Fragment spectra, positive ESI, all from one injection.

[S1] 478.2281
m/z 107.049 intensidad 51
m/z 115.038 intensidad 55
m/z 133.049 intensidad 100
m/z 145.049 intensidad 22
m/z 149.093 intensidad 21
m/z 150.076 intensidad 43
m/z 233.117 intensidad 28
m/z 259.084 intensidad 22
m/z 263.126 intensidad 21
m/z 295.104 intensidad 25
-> Ion formula C21H36NO11+; adduct and structure open. Confidence 1.00. RT = 2.4 min

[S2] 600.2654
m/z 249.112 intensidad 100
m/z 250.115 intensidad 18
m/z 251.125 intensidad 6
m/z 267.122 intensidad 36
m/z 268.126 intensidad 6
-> Lyoniresinol 9'-glucoside, C28H38O13, [M+NH4]+, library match (level 2). SMILES COc1cc(C2c3c(cc(OC)c(O)c3OC)CC(CO)C2COC2OC(CO)C(O)C(O)C2O)cc(OC)c1O Ambiguous: COc1cc(C2c3cc(OC)c(OC4OC(CO)C(O)C(O)C4O)c(OC)c3CC(CO)C2CO)cc(OC)c1O fits too. RT = 2.5 min

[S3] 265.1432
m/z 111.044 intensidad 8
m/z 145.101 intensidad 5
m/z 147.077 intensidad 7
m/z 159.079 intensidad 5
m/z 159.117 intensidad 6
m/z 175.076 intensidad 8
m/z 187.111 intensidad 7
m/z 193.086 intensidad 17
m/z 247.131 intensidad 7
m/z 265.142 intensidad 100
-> Ion formula C15H21O4+; adduct and structure open. Confidence 1.00. RT = 2.3 min

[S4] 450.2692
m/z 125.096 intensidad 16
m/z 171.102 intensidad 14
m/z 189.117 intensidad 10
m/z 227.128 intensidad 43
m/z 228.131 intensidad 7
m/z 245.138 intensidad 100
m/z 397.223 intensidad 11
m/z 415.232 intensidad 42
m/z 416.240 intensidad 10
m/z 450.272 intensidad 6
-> Best ion formula, uncertain: C21H40NO9+. RT = 4.1 min

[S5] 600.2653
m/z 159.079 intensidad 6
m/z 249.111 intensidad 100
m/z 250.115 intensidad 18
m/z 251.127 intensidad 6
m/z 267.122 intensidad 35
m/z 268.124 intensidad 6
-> Formula C28H38O13, ion [M+NH4]+. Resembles Lyoniresinol 9'-glucoside (COc1cc(C2c3c(cc(OC)c(O)c3OC)CC(CO)C2COC2OC(CO)C(O)C(O)C2O)cc(OC)c1O) but not peak for peak; possibly an isomer. Alternative with the same formula: COc1cc(C2c3cc(OC)c(OC4OC(CO)C(O)C(O)C4O)c(OC)c3CC(CO)C2CO)cc(OC)c1O. RT = 2.5 min

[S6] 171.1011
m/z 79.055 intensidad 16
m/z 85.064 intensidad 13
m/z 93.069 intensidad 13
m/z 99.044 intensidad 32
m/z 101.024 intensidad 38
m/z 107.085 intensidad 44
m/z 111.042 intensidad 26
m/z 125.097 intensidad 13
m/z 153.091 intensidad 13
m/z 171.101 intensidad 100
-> Ion C9H15O3+, likely [M+H]+ of C9H14O3; structure open. Confidence 0.94. RT = 3.8 min

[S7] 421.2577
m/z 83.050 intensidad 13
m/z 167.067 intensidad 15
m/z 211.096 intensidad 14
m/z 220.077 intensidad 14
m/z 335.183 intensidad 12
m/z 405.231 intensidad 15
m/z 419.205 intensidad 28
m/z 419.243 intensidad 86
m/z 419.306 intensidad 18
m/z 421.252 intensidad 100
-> Unassigned. RT = 3.8 min

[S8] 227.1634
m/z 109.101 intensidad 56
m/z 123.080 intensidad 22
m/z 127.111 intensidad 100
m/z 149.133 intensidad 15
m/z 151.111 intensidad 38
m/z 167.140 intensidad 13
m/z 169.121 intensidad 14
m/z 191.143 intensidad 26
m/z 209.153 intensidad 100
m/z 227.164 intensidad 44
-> Ion C13H23O3+, likely [M+H]+ of C13H22O3; structure open. Confidence 0.89. RT = 2.7 min.
Candidates for C13H22O3 [M+H]+, with the chance of each: 0.19 6,6-dimethyl-2,5,10-undecanetrione, CC(=O)CCCC(C)(C)C(=O)CCC(C)=O; 0.81 none of these

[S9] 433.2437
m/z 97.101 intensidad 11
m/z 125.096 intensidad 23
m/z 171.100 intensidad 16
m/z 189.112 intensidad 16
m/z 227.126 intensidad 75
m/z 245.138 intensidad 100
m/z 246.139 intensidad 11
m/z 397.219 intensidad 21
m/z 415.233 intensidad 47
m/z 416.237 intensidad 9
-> Best ion formula, uncertain: C21H37O9+. RT = 4.1 min

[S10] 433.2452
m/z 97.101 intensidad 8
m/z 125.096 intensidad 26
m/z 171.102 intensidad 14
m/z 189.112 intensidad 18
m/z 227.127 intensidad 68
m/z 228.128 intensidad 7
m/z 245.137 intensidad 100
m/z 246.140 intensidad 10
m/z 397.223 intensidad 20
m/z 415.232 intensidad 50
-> Best ion formula, uncertain: C21H37O9+. RT = 4.1 min

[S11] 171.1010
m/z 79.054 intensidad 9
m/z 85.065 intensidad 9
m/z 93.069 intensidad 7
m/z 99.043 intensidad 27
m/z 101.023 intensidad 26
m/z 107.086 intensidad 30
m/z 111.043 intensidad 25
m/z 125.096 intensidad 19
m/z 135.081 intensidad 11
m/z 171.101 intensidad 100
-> Ion C9H15O3+, likely [M+H]+ of C9H14O3; structure open. Confidence 0.95. RT = 3.9 min

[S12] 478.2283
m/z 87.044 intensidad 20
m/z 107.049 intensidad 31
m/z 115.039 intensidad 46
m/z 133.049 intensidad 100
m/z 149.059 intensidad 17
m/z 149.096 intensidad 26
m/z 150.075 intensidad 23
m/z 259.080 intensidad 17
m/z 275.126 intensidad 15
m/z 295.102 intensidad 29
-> Ion formula C21H36NO11+; adduct and structure open. Likely class: Fatty Acyls. Confidence 1.00. RT = 2.4 min

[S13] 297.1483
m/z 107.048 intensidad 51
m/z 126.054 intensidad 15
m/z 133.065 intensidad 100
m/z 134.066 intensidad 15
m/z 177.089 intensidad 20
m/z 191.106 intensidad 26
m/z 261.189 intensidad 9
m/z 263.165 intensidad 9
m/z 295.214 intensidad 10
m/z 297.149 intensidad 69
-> Ion formula C19H21O3+; adduct and structure open. Confidence 0.99. RT = 3.1 min

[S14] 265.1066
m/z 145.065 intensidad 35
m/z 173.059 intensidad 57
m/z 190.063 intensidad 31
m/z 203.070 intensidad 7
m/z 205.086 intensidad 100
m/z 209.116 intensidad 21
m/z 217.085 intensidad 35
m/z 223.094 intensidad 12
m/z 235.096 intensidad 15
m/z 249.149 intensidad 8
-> Ion formula C14H17O5+; adduct and structure open. Confidence 1.00. RT = 2.9 min

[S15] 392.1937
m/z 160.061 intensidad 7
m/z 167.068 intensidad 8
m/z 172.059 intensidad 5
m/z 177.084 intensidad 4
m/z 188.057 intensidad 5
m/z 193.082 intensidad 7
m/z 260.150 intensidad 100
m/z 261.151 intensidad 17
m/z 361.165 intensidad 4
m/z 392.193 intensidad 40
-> Ion C18H26N5O5+, likely [M+H]+ of C18H25N5O5; structure open. Likely class: Purine nucleosides. Confidence 0.93. RT = 2.8 min.
Candidates for C18H25N5O5 [M+H]+, with the chance of each: 0.19 CCCCCC(O)c1cnc2c3ncn(C4OC(CO)C(O)C4O)c3ncn12 (in silico); 0.12 CCCCCC(O)C#Cc1nc(N)c2ncn(C3OC(CO)C(O)C3O)c2n1; 0.69 none of these

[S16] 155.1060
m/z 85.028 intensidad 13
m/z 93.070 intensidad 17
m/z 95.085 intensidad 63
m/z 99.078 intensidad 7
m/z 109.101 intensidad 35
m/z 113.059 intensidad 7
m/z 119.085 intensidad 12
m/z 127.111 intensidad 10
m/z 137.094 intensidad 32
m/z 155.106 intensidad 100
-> Ion C9H15O2+, likely [M+H]+ of C9H14O2; structure open. Confidence 0.91. RT = 3.4 min.
Candidates for C9H14O2 [M+H]+, with the chance of each: 0.14 5-pent-1-enyloxolan-2-one, CCCC=CC1CCC(=O)O1; 0.04 5-(3-methylbut-1-enyl)oxolan-2-one, CC(C)C=CC1CCC(=O)O1; 0.82 none of these

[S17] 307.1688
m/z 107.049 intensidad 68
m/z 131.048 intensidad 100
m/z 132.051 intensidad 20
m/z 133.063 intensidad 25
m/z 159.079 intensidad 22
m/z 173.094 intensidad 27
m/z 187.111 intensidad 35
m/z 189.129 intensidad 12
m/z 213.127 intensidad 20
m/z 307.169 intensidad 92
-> Ion formula C21H23O2+; adduct and structure open. May be an in-source fragment. Confidence 0.91. RT = 3.4 min

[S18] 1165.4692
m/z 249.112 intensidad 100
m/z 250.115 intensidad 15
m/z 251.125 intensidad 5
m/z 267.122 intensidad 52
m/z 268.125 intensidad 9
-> Ion formula C56H77O26+; adduct and structure open. Confidence 1.00. RT = 2.5 min.
Candidates for C28H38O13 [2M+H]+, with the chance of each: 0.30 Lyoniresinol 9'-glucoside, COc1cc(C2c3c(cc(OC)c(O)c3OC)CC(CO)C2COC2OC(CO)C(O)C(O)C2O)cc(OC)c1O; 0.12 Lyoniresinol 9-glucoside, COc1cc(C2c3c(cc(OC)c(O)c3OC)CC(COC3OC(CO)C(O)C(O)C3O)C2CO)cc(OC)c1O; 0.03 COc1cc(C2c3c(cc(OC)c(OC)c3O)CC(COC3OC(CO)C(O)C(O)C3O)C2CO)cc(O)c1OC; 0.55 none of these

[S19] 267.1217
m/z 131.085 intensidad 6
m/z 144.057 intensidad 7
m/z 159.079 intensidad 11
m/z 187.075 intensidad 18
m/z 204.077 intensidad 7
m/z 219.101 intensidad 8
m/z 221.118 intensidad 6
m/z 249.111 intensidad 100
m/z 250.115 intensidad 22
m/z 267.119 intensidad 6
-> Ion C14H19O5+, likely [M+H]+ of C14H18O5; structure open. Confidence 0.92. RT = 2.6 min

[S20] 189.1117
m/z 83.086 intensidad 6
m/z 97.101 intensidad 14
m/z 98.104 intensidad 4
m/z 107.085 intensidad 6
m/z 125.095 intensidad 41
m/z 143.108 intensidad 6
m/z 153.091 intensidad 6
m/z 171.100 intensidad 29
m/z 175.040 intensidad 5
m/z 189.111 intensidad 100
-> [M+H]+, C9H16O4, O=C(O)CCCCCCCC(=O)O, Azelaic acid [level 2] Lipid shorthand: FA 9:1;O2. Compound class: Lipids and lipid-like molecules / Fatty Acyls. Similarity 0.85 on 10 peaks. RT = 2.9 min

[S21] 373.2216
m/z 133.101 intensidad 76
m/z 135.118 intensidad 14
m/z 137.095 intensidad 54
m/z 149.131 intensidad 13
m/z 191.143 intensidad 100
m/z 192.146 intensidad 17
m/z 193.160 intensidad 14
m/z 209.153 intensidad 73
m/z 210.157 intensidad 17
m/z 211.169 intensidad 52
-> Ion C19H33O7+, likely [M+H]+ of C19H32O7; structure open. Confidence 0.99. RT = 2.8 min

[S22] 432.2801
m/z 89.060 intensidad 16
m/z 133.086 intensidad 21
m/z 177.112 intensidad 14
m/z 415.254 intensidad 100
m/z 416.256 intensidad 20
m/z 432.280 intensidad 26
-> Ion formula C18H42NO10+; adduct and structure open. Another ion of the same compound would help confirm this. Confidence 0.93. RT = 2.4 min

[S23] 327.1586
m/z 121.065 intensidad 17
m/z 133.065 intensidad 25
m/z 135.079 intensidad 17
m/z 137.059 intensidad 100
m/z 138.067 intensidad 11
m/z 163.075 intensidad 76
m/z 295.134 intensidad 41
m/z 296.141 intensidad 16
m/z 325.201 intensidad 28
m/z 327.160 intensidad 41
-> Ion formula C20H23O4+; adduct and structure open. Confidence 1.00. RT = 2.8 min.
Candidates, with the chance of each: 0.30 Secoisolariciresinol, COc1cc(CC(CO)C(CO)Cc2ccc(O)c(OC)c2)ccc1O as [M+H-2H2O]+; 0.03 COc1ccc2c(c1)CC(C1COc3ccc(OC)cc3C1)CO2 as [M+H]+; 0.67 none of these

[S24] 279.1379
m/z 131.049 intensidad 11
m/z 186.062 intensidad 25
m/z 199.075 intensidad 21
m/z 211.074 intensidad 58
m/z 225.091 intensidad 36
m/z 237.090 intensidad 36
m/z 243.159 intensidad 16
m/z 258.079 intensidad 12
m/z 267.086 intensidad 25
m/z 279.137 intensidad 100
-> Ion formula C19H19O2+; adduct and structure open. Confidence 0.91. RT = 2.6 min

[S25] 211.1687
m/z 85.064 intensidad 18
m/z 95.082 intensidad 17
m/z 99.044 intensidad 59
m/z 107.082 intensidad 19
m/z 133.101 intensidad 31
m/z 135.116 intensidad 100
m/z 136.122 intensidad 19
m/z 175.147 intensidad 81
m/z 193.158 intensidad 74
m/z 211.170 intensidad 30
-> Ion formula C13H23O2+; adduct and structure open. Confidence 0.97. RT = 3.7 min

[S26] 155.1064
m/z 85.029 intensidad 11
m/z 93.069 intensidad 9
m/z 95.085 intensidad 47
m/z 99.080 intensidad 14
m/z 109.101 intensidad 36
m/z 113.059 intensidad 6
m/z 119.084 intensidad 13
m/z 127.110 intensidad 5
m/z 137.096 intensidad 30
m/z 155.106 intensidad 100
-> Ion C9H15O2+, likely [M+H]+ of C9H14O2; structure open. Confidence 0.90. RT = 3.4 min.
Candidates for C9H14O2 [M+H]+, with the chance of each: 0.14 5-pent-1-enyloxolan-2-one, CCCC=CC1CCC(=O)O1; 0.04 5-(3-methylbut-1-enyl)oxolan-2-one, CC(C)C=CC1CCC(=O)O1; 0.82 none of these

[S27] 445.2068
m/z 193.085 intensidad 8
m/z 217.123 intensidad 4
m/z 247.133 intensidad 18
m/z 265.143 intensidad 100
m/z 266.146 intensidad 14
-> Level 2: C21H32O10 | [M+H]+ | CC(C=CC1(O)C2(C)COC1(C)CC(OC1OC(CO)C(O)C(O)C1O)C2)=CC(=O)O A positional isomer or stereoisomer could give the same spectrum. Class: Lipids and lipid-like molecules > Prenol lipids. RT = 2.3 min

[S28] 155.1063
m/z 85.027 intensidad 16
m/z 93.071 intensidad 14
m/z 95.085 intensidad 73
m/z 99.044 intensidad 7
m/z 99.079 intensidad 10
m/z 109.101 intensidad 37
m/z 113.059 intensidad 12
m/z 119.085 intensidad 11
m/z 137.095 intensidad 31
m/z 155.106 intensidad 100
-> Ion formula C9H15O2+; adduct and structure open. Confidence 1.00. RT = 3.4 min

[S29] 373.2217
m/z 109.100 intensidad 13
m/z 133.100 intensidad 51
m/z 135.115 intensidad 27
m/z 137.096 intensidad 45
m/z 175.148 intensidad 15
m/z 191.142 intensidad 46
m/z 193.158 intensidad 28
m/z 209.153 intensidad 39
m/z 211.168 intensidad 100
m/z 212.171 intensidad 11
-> Ion C19H33O7+, likely [M+H]+ of C19H32O7; structure open. Confidence 1.00. RT = 2.8 min

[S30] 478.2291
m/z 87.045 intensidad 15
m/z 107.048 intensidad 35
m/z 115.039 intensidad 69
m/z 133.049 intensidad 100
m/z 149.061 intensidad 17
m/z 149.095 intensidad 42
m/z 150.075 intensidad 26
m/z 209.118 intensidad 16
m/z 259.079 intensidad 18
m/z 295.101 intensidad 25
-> Ion formula C21H36NO11+; adduct and structure open. Likely class: Fatty Acyls. Confidence 1.00. RT = 2.4 min

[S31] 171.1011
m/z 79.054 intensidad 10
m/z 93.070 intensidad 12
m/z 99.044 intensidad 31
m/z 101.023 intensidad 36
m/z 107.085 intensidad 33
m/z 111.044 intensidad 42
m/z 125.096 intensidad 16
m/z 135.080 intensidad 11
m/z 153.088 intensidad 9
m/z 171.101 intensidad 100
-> Ion formula C9H15O3+; adduct and structure open. Confidence 1.00. RT = 3.8 min

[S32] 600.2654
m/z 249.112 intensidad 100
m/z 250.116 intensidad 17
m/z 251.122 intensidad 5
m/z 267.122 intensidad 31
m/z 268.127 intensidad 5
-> C28H38O13, seen as [M+NH4]+. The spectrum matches Lyoniresinol 9'-glucoside, COc1cc(C2c3c(cc(OC)c(O)c3OC)CC(CO)C2COC2OC(CO)C(O)C(O)C2O)cc(OC)c1O (MSI level 2). Ambiguous: COc1cc(C2c3cc(OC)c(OC4OC(CO)C(O)C(O)C4O)c(OC)c3CC(CO)C2CO)cc(OC)c1O fits too. Class: Lignan glycosides. RT = 2.5 min

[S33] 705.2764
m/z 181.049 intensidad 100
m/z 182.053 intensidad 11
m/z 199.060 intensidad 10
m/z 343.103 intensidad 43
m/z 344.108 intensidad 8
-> Ion formula C35H45O15+; adduct and structure open. Likely class: Lignan glycosides. Confidence 1.00. RT = 3.3 min

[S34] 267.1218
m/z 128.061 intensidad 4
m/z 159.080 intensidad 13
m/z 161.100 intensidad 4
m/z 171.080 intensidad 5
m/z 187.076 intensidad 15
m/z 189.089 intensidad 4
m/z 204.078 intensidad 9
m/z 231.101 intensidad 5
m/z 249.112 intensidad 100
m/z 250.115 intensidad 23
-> Ion formula C14H19O5+; adduct and structure open. Confidence 1.00. RT = 2.5 min

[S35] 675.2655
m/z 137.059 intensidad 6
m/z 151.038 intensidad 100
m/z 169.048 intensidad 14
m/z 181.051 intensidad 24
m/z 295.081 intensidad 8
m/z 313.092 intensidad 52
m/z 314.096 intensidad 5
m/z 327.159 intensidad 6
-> Ion formula C34H43O14+; adduct and structure open. Likely class: Lignan glycosides. Confidence 0.99. RT = 3.4 min

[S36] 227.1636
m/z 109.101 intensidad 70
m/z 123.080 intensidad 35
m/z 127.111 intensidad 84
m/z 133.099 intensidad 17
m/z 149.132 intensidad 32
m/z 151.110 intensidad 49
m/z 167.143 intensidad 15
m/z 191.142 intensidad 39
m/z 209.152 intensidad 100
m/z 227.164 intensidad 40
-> Ion C13H23O3+, likely [M+H]+ of C13H22O3; structure open. Confidence 0.88. RT = 2.7 min.
Candidates for C13H22O3 [M+H]+, with the chance of each: 0.19 6,6-dimethyl-2,5,10-undecanetrione, CC(=O)CCCC(C)(C)C(=O)CCC(C)=O; 0.81 none of these

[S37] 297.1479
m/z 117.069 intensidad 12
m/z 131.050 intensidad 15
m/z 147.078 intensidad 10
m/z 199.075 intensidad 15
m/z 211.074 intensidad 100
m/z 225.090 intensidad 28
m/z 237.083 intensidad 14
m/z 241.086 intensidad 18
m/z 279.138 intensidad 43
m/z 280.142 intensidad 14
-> Ion formula C19H21O3+; adduct and structure open. Confidence 0.96. RT = 2.6 min

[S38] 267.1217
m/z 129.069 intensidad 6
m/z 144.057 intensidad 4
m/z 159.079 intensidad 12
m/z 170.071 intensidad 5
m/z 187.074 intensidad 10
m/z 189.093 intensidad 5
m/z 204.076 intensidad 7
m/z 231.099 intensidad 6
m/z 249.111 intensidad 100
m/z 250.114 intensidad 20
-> Ion C14H19O5+, likely [M+H]+ of C14H18O5; structure open. Confidence 0.92. RT = 2.5 min
